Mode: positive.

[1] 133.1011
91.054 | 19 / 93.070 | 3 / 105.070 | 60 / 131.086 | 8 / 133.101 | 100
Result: Composition C10H13+; not identified further. It comes off at 4.5 min.
Peaks: 133.101 C10H13+ precursor; 105.070 C8H9+ loss of C2H4; 93.070 C7H9+ loss of C3H4; 91.054 C7H7+ loss of C3H6

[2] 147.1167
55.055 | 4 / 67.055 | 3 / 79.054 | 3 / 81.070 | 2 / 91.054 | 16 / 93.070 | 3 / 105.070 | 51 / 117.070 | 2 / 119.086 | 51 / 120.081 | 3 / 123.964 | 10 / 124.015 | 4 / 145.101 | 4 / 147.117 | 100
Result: Composition C11H15+; not identified further. It comes off at 4.5 min.
Peaks: 147.117 C11H15+ precursor; 119.086 C9H11+ loss of C2H4; 117.070 C9H9+ loss of C2H6; 105.070 C8H9+ loss of C3H6; 93.070 C7H9+ loss of C4H6; 91.054 C7H7+ loss of C4H8; 81.070 C6H9+ loss of C5H6; 79.054 C6H7+ loss of C5H8; 67.055 C5H7+ loss of C6H8; 55.055 C4H7+ loss of C7H8

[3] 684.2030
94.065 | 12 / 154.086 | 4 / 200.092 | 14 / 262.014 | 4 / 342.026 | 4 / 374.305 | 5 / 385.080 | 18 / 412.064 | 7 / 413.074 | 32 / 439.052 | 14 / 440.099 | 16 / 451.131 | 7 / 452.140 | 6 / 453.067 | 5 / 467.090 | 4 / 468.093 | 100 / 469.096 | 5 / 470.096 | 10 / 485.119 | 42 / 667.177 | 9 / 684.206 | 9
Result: Not annotated. It comes off at 4.5 min.

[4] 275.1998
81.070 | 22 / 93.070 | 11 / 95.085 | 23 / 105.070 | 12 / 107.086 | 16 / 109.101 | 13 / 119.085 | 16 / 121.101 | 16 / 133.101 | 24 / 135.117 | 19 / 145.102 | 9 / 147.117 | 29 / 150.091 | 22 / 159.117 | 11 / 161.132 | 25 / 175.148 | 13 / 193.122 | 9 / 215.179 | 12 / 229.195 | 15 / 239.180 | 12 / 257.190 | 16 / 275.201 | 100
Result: Composition C18H27O2+; not identified further. Likely class: Fatty Acyls. It comes off at 4.6 min.
Peaks: 275.201 C18H27O2+ precursor; 257.190 C18H25O+ loss of H2O; 239.180 C18H23+ loss of 2 H2O; 229.195 C17H25+ loss of CH2O2; 215.179 C16H23+ loss of C2H4O2; 193.122 C12H17O2+ loss of C6H10; 175.148 C13H19+; 161.132 C12H17+; 159.117 C12H15+; 147.117 C11H15+; 145.102 C11H13+; 135.117 C10H15+; 133.101 C10H13+; 121.101 C9H13+; 119.085 C9H11+; 109.101 C8H13+; 107.086 C8H11+; 105.070 C8H9+; 95.085 C7H11+; 93.070 C7H9+; 81.070 C6H9+

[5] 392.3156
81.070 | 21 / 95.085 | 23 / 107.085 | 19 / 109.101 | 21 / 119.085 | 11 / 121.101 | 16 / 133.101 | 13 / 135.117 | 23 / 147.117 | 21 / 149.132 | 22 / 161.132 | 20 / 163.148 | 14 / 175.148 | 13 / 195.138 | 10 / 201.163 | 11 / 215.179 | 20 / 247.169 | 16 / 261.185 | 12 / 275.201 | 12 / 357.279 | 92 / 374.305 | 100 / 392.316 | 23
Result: Composition C24H42NO3+; not identified further. It comes off at 4.6 min.
Peaks: 392.316 C24H42NO3+ precursor; 374.305 C24H40NO2+ loss of H2O; 357.279 C24H37O2+ loss of H2O + NH3; 275.201 C18H27O2+; 261.185 C17H25O2+; 247.169 C16H23O2+; 215.179 C16H23+; 201.163 C15H21+; 195.138 C12H19O2+; 175.148 C13H19+; 163.148 C12H19+; 161.132 C12H17+; 149.132 C11H17+; 147.117 C11H15+; 135.117 C10H15+; 133.101 C10H13+; 121.101 C9H13+; 119.085 C9H11+; 109.101 C8H13+; 107.085 C8H11+; 95.085 C7H11+; 81.070 C6H9+

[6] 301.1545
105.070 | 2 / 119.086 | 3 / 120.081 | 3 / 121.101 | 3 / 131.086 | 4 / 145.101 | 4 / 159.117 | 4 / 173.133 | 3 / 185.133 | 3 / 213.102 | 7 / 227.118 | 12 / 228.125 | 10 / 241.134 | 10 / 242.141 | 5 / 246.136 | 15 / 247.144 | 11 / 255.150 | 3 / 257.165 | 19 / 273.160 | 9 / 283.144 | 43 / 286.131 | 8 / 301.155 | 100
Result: Composition C17H21N2O3+; not identified further. May be an in-source fragment. It comes off at 4.6 min.
Peaks: 301.155 C17H21N2O3+ precursor; 286.131 C16H18N2O3+•; 283.144 C17H19N2O2+ loss of H2O; 273.160 C16H21N2O2+ loss of CO; 257.165 C16H21N2O+ loss of CO2; 255.150 C16H19N2O+ loss of CH2O2; 247.144 C14H19N2O2+ loss of C3H2O; 246.136 C14H18N2O2+•; 242.141 C15H18N2O+•; 241.134 C15H17N2O+ loss of C2H4O2; 228.125 C14H16N2O+•; 227.118 C14H15N2O+ loss of C3H6O2; 213.102 C13H13N2O+ loss of C4H8O2; 185.133 C14H17+; 173.133 C13H17+; 159.117 C12H15+; 145.101 C11H13+; 131.086 C10H11+; 121.101 C9H13+; 120.081 C8H10N+; 119.086 C9H11+; 105.070 C8H9+

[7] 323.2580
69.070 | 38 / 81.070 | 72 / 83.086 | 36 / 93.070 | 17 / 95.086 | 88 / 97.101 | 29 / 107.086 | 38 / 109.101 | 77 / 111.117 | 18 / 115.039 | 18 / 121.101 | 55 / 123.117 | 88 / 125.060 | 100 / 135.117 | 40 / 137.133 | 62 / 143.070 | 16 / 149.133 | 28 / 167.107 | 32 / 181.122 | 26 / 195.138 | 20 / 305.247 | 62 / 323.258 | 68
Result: Composition C20H35O3+; not identified further. It comes off at 4.6 min.
Peaks: 323.258 C20H35O3+ precursor; 305.247 C20H33O2+ loss of H2O; 195.138 C12H19O2+; 181.122 C11H17O2+; 167.107 C10H15O2+; 149.133 C11H17+; 143.070 C7H11O3+; 137.133 C10H17+; 135.117 C10H15+; 125.060 C7H9O2+; 123.117 C9H15+; 121.101 C9H13+; 115.039 C5H7O3+; 111.117 C8H15+; 109.101 C8H13+; 107.086 C8H11+; 97.101 C7H13+; 95.086 C7H11+; 93.070 C7H9+; 83.086 C6H11+; 81.070 C6H9+; 69.070 C5H9+

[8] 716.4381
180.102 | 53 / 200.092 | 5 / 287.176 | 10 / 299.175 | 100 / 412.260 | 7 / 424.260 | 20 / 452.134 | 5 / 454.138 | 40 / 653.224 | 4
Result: Not annotated. It comes off at 4.7 min.

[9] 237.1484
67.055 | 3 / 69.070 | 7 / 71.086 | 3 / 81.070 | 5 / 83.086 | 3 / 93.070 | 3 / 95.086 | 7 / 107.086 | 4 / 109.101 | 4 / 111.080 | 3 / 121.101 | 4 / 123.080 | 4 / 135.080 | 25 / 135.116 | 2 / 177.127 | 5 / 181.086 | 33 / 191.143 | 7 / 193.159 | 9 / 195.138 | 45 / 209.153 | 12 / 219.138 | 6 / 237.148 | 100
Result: Composition C14H21O3+; not identified further. It comes off at 4.7 min.
Peaks: 237.148 C14H21O3+ precursor; 219.138 C14H19O2+ loss of H2O; 209.153 C13H21O2+ loss of CO; 195.138 C12H19O2+ loss of C2H2O; 193.159 C13H21O+ loss of CO2; 191.143 C13H19O+ loss of CH2O2; 181.086 C10H13O3+ loss of C4H8; 177.127 C12H17O+ loss of C2H4O2; 135.116 C10H15+; 135.080 C9H11O+; 123.080 C8H11O+; 121.101 C9H13+; 111.080 C7H11O+; 109.101 C8H13+; 107.086 C8H11+; 95.086 C7H11+; 93.070 C7H9+; 83.086 C6H11+; 81.070 C6H9+; 71.086 C5H11+; 69.070 C5H9+; 67.055 C5H7+

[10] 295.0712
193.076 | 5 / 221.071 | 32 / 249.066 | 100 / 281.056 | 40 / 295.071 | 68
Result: Composition C16H11N2O4+; not identified further. It comes off at 4.7 min.
Peaks: 295.071 C16H11N2O4+ precursor; 281.056 C15H9N2O4+ loss of CH2; 249.066 C15H9N2O2+ loss of CH2O2; 221.071 C14H9N2O+ loss of C2H2O3; 193.076 C13H9N2+

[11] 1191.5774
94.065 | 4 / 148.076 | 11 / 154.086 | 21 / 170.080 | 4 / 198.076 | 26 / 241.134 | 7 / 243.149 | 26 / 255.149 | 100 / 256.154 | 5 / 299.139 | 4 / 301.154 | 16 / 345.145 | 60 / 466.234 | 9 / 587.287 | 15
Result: No annotation. It comes off at 4.8 min.

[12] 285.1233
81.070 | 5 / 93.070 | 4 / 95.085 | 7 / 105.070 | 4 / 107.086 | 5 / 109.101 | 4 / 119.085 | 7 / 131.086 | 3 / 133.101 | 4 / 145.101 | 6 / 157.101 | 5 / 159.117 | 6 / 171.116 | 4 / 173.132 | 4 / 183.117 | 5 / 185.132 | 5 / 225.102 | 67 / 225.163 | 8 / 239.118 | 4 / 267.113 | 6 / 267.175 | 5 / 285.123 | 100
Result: Composition C16H17N2O3+; not identified further. It comes off at 4.8 min.
Peaks: 285.123 C16H17N2O3+ precursor; 267.113 C16H15N2O2+ loss of H2O; 239.118 C15H15N2O+ loss of CH2O2; 225.102 C14H13N2O+ loss of C2H4O2; 185.132 C14H17+ loss of C2N2O3; 183.117 C14H15+; 173.132 C13H17+; 171.116 C13H15+; 159.117 C12H15+; 157.101 C12H13+; 145.101 C11H13+; 133.101 C10H13+; 131.086 C10H11+; 119.085 C9H11+; 109.101 C8H13+; 107.086 C8H11+; 105.070 C8H9+; 95.085 C7H11+; 93.070 C7H9+; 81.070 C6H9+

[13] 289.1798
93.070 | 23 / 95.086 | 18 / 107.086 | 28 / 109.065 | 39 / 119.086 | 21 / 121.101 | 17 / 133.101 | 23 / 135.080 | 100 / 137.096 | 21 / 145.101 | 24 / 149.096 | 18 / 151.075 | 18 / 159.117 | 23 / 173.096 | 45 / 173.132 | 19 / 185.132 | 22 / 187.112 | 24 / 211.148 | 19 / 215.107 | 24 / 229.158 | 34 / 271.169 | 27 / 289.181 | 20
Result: Composition C18H25O3+; not identified further. It comes off at 4.8 min.
Peaks: 289.181 C18H25O3+ precursor; 271.169 C18H23O2+ loss of H2O; 229.158 C16H21O+ loss of C2H4O2; 215.107 C14H15O2+ loss of C4H10O; 211.148 C16H19+ loss of C2H6O3; 187.112 C13H15O+; 185.132 C14H17+; 173.132 C13H17+; 173.096 C12H13O+; 159.117 C12H15+; 151.075 C9H11O2+; 149.096 C10H13O+; 145.101 C11H13+; 137.096 C9H13O+; 135.080 C9H11O+; 133.101 C10H13+; 121.101 C9H13+; 119.086 C9H11+; 109.065 C7H9O+; 107.086 C8H11+; 95.086 C7H11+; 93.070 C7H9+

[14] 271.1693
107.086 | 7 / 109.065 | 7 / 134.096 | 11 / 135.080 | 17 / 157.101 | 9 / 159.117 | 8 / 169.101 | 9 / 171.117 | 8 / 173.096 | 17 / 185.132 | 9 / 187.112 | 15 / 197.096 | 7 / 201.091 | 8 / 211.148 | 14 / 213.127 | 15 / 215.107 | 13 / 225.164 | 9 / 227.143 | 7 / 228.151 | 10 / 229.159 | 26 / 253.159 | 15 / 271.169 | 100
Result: Composition C18H23O2+; not identified further. It comes off at 4.8 min.
Peaks: 271.169 C18H23O2+ precursor; 253.159 C18H21O+ loss of H2O; 229.159 C16H21O+ loss of C2H2O; 228.151 C16H20O+•; 227.143 C16H19O+ loss of C2H4O; 225.164 C17H21+ loss of CH2O2; 215.107 C14H15O2+ loss of C4H8; 213.127 C15H17O+ loss of C3H6O; 211.148 C16H19+ loss of C2H4O2; 201.091 C13H13O2+ loss of C5H10; 197.096 C14H13O+ loss of C4H10O; 187.112 C13H15O+ loss of C5H8O; 185.132 C14H17+ loss of C4H6O2; 173.096 C12H13O+ loss of C6H10O; 171.117 C13H15+; 169.101 C13H13+; 159.117 C12H15+; 157.101 C12H13+; 135.080 C9H11O+; 109.065 C7H9O+; 107.086 C8H11+

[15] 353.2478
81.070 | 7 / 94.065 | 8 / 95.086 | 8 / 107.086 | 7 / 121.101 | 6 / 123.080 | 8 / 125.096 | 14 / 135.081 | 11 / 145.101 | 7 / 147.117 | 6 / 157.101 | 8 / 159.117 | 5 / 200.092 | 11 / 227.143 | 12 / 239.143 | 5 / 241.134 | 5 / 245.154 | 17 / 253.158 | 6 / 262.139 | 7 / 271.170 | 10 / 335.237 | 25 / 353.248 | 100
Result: Composition C24H33O2+; not identified further. It comes off at 4.9 min.
Peaks: 353.248 C24H33O2+ precursor; 335.237 C24H31O+ loss of H2O; 271.170 C18H23O2+ loss of C6H10; 253.158 C18H21O+; 245.154 C16H21O2+; 239.143 C17H19O+; 227.143 C16H19O+; 159.117 C12H15+; 157.101 C12H13+; 147.117 C11H15+; 145.101 C11H13+; 135.081 C9H11O+; 125.096 C8H13O+; 123.080 C8H11O+; 121.101 C9H13+; 107.086 C8H11+; 95.086 C7H11+; 81.070 C6H9+

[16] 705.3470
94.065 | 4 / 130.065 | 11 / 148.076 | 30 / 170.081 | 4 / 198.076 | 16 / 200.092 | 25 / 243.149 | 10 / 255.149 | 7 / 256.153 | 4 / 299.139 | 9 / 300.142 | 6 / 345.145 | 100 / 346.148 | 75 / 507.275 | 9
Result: No annotation. It comes off at 4.9 min.

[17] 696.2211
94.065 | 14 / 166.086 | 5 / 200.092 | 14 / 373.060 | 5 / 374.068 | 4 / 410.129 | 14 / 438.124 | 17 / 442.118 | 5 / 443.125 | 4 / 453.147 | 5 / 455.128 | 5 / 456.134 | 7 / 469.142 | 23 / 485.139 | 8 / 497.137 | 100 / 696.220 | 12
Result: No annotation. It comes off at 4.9 min.

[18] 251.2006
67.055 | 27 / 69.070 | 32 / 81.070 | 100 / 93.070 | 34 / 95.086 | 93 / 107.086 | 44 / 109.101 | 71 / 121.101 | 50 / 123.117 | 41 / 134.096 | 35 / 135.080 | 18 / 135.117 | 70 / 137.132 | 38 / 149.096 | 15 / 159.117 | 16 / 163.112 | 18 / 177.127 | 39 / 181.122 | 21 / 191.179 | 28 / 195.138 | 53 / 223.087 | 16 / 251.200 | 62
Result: Composition C16H27O2+; not identified further. Likely class: Fatty Acyls. It comes off at 4.9 min.
Peaks: 251.200 C16H27O2+ precursor; 195.138 C12H19O2+ loss of C4H8; 191.179 C14H23+ loss of C2H4O2; 181.122 C11H17O2+ loss of C5H10; 177.127 C12H17O+ loss of C4H10O; 163.112 C11H15O+ loss of C5H12O; 149.096 C10H13O+; 137.132 C10H17+; 135.117 C10H15+; 135.080 C9H11O+; 123.117 C9H15+; 121.101 C9H13+; 109.101 C8H13+; 107.086 C8H11+; 95.086 C7H11+; 93.070 C7H9+; 81.070 C6H9+; 69.070 C5H9+; 67.055 C5H7+

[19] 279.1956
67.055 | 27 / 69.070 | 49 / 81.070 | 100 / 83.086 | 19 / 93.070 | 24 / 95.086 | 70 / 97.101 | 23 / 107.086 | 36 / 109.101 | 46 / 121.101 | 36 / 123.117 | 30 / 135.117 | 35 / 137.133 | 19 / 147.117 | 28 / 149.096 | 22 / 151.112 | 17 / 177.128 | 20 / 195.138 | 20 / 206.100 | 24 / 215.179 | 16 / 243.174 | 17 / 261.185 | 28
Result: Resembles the [M+H-H2O]+ spectrum of FA 17:2;O (m/z 265.2162); the precursor differs by +O -H2. Ion formula C17H27O3+. Treat the relationship as a lead only. It comes off at 4.9 min.
Peaks: 243.174 C17H23O+ loss of 2 H2O; 195.138 C12H19O2+ loss of C5H8O; 177.128 C12H17O+; 151.112 C10H15O+; 149.096 C10H13O+; 147.117 C11H15+; 137.133 C10H17+; 135.117 C10H15+; 123.117 C9H15+; 121.101 C9H13+; 109.101 C8H13+; 107.086 C8H11+; 97.101 C7H13+; 95.086 C7H11+; 93.070 C7H9+; 83.086 C6H11+; 81.070 C6H9+; 69.070 C5H9+; 67.055 C5H7+

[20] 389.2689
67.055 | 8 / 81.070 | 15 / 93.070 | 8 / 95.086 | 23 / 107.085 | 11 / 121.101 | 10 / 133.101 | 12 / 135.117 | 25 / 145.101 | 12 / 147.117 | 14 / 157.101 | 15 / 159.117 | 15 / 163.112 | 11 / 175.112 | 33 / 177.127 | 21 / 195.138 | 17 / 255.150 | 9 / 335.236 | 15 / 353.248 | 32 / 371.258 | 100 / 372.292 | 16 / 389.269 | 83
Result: Composition C24H37O4+; not identified further. Likely class: Steroids and steroid derivatives. It comes off at 4.9 min.
Peaks: 389.269 C24H37O4+ precursor; 371.258 C24H35O3+ loss of H2O; 353.248 C24H33O2+ loss of 2 H2O; 335.236 C24H31O+ loss of 3 H2O; 195.138 C12H19O2+; 177.127 C12H17O+; 175.112 C12H15O+; 163.112 C11H15O+; 159.117 C12H15+; 157.101 C12H13+; 147.117 C11H15+; 145.101 C11H13+; 135.117 C10H15+; 133.101 C10H13+; 121.101 C9H13+; 107.085 C8H11+; 95.086 C7H11+; 93.070 C7H9+; 81.070 C6H9+; 67.055 C5H7+
Candidates for C24H36O4 [M+H]+, with the chance of each: 3beta-Hydroxy-7-oxochol-5-en-24-oic Acid, CC(CCC(=O)O)C1CCC2C3C(=O)C=C4CC(O)CCC4(C)C3CCC12C, p=0.06; 3beta-Hydroxy-11-oxo-5beta-chol-8-en-24-oic Acid, CC(CCC(=O)O)C1CCC2C3=C(C(=O)CC21C)C1(C)CCC(O)CC1CC3, p=0.04; none of these, p=0.90

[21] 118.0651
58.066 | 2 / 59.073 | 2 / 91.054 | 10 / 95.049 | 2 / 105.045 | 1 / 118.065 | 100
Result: Composition C8H8N+; not identified further. It comes off at 4.9 min.
Peaks: 118.065 C8H8N+ precursor; 91.054 C7H7+ loss of HCN

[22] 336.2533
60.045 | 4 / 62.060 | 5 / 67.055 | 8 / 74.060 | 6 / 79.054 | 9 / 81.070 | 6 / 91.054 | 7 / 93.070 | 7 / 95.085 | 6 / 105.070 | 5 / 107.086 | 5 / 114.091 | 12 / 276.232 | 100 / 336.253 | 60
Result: Composition C20H34NO3+; not identified further. It comes off at 5.0 min.
Peaks: 336.253 C20H34NO3+ precursor; 276.232 C18H30NO+ loss of C2H4O2; 114.091 C6H12NO+; 107.086 C8H11+; 105.070 C8H9+; 95.085 C7H11+; 93.070 C7H9+; 91.054 C7H7+; 81.070 C6H9+; 79.054 C6H7+; 74.060 C3H8NO+; 67.055 C5H7+; 62.060 C2H8NO+; 60.045 C2H6NO+

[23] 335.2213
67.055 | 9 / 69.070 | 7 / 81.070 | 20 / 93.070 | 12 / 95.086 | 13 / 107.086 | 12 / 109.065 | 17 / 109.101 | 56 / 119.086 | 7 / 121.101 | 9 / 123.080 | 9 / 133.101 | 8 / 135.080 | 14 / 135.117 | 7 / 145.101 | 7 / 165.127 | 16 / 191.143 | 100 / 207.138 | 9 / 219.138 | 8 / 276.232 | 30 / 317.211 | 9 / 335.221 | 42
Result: Composition C20H31O4+; not identified further. It comes off at 5.0 min.
Peaks: 335.221 C20H31O4+ precursor; 317.211 C20H29O3+ loss of H2O; 219.138 C14H19O2+; 207.138 C13H19O2+; 191.143 C13H19O+; 165.127 C11H17O+; 145.101 C11H13+; 135.117 C10H15+; 135.080 C9H11O+; 133.101 C10H13+; 123.080 C8H11O+; 121.101 C9H13+; 119.086 C9H11+; 109.101 C8H13+; 109.065 C7H9O+; 107.086 C8H11+; 95.086 C7H11+; 93.070 C7H9+; 81.070 C6H9+; 69.070 C5H9+; 67.055 C5H7+

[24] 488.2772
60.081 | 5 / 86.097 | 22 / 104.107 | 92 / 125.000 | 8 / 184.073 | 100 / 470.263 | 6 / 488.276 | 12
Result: Fragments are those of a lysophosphatidylcholine. Mass fits LPC 16:4, C24H42NO7P, as [M+H]+. It comes off at 5.1 min.
Peaks: 488.276 C24H43NO7P+ precursor; 184.073 C5H15NO4P+; 125.000 C2H6O4P+; 104.107 C5H14NO+; 86.097 C5H12N+; 60.081 C3H10N+

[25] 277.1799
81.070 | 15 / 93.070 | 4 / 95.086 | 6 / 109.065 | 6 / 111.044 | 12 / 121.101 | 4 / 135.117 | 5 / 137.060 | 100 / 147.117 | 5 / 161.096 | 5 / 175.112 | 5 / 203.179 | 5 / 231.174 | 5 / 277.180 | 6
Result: Composition C17H25O3+; not identified further. It comes off at 5.1 min.
Peaks: 277.180 C17H25O3+ precursor; 231.174 C16H23O+ loss of CH2O2; 203.179 C15H23+ loss of C2H2O3; 175.112 C12H15O+; 161.096 C11H13O+; 147.117 C11H15+; 137.060 C8H9O2+; 135.117 C10H15+; 121.101 C9H13+; 111.044 C6H7O2+; 109.065 C7H9O+; 95.086 C7H11+; 93.070 C7H9+; 81.070 C6H9+

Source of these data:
Source given for the study: environmental samples
MS platform: Q Exactive
Preparation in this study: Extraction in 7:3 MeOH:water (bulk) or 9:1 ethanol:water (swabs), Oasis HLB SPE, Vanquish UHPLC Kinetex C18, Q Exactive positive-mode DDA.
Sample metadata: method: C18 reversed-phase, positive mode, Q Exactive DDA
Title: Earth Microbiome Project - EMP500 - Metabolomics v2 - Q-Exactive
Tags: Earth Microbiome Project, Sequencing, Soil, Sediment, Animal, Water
